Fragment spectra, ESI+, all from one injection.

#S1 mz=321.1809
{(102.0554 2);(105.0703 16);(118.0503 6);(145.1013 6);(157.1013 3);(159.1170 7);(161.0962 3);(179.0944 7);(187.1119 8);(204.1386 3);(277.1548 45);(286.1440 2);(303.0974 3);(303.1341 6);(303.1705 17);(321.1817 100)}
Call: Assigned ions: 303.1705 C17H23N2O3+, 277.1548 C15H21N2O3+, 187.1119 C13H15O+, 105.0703 C8H9+. Ion formula probably C17H25N2O4+. Confidence 0.88. RT = 2.2 min

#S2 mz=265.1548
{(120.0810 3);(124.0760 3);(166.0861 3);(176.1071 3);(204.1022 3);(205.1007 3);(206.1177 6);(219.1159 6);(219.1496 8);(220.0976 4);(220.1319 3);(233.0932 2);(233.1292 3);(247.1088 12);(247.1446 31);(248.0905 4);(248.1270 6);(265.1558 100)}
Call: Peaks explained: 247.1446 C14H19N2O2+, 219.1496 C13H19N2O+. Composition C14H21N2O3+; not identified further. Confidence 1.00. RT = 3.1 min

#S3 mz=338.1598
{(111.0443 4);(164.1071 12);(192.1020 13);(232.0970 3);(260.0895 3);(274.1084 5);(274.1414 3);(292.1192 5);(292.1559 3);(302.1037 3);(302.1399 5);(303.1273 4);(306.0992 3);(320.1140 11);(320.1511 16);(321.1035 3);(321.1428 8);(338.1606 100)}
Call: Peaks explained: 320.1511 C17H22NO5+, 302.1399 C17H20NO4+, 292.1192 C15H18NO5+, 274.1084 C15H16NO4+, 192.1020 C11H14NO2+, 164.1071 C10H14NO+. Composition C17H24NO6+; not identified further. Confidence 0.98. RT = 3.2 min

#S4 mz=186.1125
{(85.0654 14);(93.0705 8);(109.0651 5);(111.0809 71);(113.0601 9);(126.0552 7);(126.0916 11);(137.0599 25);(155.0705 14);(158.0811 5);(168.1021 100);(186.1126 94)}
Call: Composition C9H16NO3+; not identified further. Confidence 1.00. RT = 2.4 min

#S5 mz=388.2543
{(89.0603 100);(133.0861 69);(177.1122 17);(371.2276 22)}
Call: Peaks explained: 177.1122 C8H17O4+, 133.0861 C6H13O3+, 89.0603 C4H9O2+. [M+NH4]+ of C16H34O9: Octaethylene glycol, OCCOCCOCCOCCOCCOCCOCCOCCO. Class: Organooxygen compounds. Confidence 0.91. RT = 3.6 min.
Possible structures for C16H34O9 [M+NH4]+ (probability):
- Octaethylene glycol, OCCOCCOCCOCCOCCOCCOCCOCCO, p=0.91
- none of these, p=0.09

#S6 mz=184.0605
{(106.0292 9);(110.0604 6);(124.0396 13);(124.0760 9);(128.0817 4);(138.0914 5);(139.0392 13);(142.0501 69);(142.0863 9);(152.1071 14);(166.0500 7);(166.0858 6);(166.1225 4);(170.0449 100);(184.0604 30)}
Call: Assigned ions: 170.0449 C7H8NO4+, 142.0501 C6H8NO3+, 139.0392 C7H7O3+, 124.0396 C6H6NO2+. Composition C8H10NO4+; not identified further. Class: Pyridines and derivatives. Confidence 1.00. RT = 1.9 min

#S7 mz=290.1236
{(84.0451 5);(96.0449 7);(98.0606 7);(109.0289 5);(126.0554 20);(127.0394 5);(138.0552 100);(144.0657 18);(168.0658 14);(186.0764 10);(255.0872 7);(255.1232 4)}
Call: Main product ions: 168.0658 C8H10NO3+, 144.0657 C6H10NO3+, 138.0552 C7H8NO2+, 126.0554 C6H8NO2+. Composition C12H20NO7+; not identified further. Class: Organooxygen compounds. Confidence 1.00. RT = 2.6 min

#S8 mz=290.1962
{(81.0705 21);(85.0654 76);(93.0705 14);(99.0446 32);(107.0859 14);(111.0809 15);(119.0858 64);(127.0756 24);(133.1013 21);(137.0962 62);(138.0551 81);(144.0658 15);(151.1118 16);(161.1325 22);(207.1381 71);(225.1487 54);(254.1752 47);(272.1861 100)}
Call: Fragment formulas: 272.1861 C14H26NO4+, 207.1381 C13H19O2+, 138.0551 C7H8NO2+, 137.0962 C9H13O+, 119.0858 C9H11+, 85.0654 C5H9O+. Composition C14H28NO5+; not identified further. Confidence 0.99. RT = 2.4 min

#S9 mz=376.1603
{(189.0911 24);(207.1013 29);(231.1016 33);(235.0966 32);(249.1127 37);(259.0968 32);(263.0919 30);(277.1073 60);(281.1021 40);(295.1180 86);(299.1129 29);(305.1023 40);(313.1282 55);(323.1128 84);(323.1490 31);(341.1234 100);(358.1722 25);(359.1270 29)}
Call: Main product ions: 341.1234 C16H21O8+, 295.1180 C15H19O6+. Likely formula C16H22O9 ([M+NH4]+, ion C16H26NO9+). Confidence 0.97. RT = 3.8 min

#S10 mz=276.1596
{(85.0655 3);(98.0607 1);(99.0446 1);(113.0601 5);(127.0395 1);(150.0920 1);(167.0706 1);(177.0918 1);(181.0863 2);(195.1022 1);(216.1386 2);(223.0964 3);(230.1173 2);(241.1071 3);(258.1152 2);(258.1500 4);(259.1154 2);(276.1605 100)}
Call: Fragment formulas: 258.1500 C16H20NO2+, 216.1386 C14H18NO+, 181.0863 C10H13O3+, 150.0920 C9H12NO+, 113.0601 C6H9O2+, 85.0655 C5H9O+. Composition C16H22NO3+; not identified further. Confidence 1.00. RT = 2.5 min

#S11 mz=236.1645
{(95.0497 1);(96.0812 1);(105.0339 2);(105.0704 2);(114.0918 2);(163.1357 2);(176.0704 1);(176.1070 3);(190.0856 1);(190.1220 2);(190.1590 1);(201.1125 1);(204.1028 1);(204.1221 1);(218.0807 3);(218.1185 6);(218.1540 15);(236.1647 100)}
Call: Fragment formulas: 218.1540 C14H20NO+, 176.1070 C11H14NO+. Composition C14H22NO2+; not identified further. Confidence 1.00. RT = 3.3 min

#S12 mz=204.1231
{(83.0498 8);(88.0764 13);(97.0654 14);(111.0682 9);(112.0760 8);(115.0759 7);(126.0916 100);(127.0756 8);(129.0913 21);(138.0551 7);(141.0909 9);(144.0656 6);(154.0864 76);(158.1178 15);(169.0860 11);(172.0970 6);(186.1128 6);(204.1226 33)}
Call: Fragments: 158.1178 C8H16NO2+, 154.0864 C8H12NO2+, 129.0913 C7H13O2+. Composition C9H18NO4+; not identified further. Confidence 1.00. RT = 2.3 min

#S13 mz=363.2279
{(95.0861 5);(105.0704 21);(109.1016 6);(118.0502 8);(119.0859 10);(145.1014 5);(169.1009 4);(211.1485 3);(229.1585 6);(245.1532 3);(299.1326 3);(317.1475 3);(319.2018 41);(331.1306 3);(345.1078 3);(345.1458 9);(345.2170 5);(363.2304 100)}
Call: Fragments: 319.2018 C18H27N2O3+, 119.0859 C9H11+, 118.0502 C4H8NO3+, 105.0704 C8H9+. Composition C20H31N2O4+; not identified further. Confidence 0.92. RT = 3.5 min

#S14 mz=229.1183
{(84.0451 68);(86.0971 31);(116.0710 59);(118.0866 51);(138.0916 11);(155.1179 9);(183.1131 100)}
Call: Formula C10H16N2O4, ion [M+H]+. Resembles Pyroglutamylvaline (CC(C)C(NC(=O)C1CCC(=O)N1)C(=O)O) but not peak for peak; possibly an isomer. Class: Carboxylic acids and derivatives. RT = 2.5 min

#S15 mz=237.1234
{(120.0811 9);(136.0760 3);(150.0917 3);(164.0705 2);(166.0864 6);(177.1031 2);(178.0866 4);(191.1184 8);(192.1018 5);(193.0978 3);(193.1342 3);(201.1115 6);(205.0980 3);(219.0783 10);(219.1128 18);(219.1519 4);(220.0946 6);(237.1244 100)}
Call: Peaks explained: 219.1128 C12H15N2O2+, 120.0811 C8H10N+. Composition C12H17N2O3+; not identified further. Confidence 1.00. RT = 2.4 min

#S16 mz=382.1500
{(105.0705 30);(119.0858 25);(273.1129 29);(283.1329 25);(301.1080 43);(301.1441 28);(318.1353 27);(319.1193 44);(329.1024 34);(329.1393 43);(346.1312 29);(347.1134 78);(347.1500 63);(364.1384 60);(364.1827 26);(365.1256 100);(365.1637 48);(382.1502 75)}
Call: Main product ions: 365.1256 C18H21O8+, 347.1134 C18H19O7+, 329.1024 C18H17O6+, 319.1193 C17H19O6+, 301.1080 C17H17O5+, 105.0705 C8H9+. Composition C18H24NO8+; not identified further. Confidence 0.99. RT = 3.7 min

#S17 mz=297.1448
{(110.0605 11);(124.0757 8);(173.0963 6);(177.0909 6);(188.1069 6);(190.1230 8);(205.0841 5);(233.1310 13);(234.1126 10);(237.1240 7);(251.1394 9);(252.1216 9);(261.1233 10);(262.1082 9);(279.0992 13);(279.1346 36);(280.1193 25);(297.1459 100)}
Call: Composition C14H21N2O5+; not identified further. Confidence 0.99. RT = 2.5 min

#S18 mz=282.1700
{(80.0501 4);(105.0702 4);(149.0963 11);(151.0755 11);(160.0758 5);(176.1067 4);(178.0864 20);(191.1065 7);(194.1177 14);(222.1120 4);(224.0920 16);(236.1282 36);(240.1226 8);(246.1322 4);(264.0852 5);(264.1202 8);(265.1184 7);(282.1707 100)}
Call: Peaks explained: 236.1282 C13H18NO3+, 224.0920 C11H14NO4+, 178.0864 C10H12NO2+. Composition C15H24NO4+; not identified further. Confidence 1.00. RT = 1.9 min

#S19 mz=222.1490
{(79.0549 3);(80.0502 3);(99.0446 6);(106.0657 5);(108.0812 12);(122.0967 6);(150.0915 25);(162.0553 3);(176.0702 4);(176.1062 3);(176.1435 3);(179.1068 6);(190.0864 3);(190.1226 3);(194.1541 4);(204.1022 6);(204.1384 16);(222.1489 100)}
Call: Main product ions: 204.1384 C13H18NO+, 150.0915 C9H12NO+, 108.0812 C7H10N+. Composition C13H20NO2+; not identified further. Confidence 1.00. RT = 3.6 min

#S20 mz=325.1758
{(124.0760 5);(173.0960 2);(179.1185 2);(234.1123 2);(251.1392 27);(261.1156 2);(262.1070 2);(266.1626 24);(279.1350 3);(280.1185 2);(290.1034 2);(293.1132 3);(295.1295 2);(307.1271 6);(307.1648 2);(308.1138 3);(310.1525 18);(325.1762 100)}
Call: Assigned ions: 279.1350 C14H19N2O4+, 251.1392 C13H19N2O3+, 124.0760 C7H10NO+. Ion formula probably C16H25N2O5+. Confidence 0.69. RT = 3.5 min

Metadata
Source given for the study: environmental samples
Mass spectrometer: Q Exactive
Study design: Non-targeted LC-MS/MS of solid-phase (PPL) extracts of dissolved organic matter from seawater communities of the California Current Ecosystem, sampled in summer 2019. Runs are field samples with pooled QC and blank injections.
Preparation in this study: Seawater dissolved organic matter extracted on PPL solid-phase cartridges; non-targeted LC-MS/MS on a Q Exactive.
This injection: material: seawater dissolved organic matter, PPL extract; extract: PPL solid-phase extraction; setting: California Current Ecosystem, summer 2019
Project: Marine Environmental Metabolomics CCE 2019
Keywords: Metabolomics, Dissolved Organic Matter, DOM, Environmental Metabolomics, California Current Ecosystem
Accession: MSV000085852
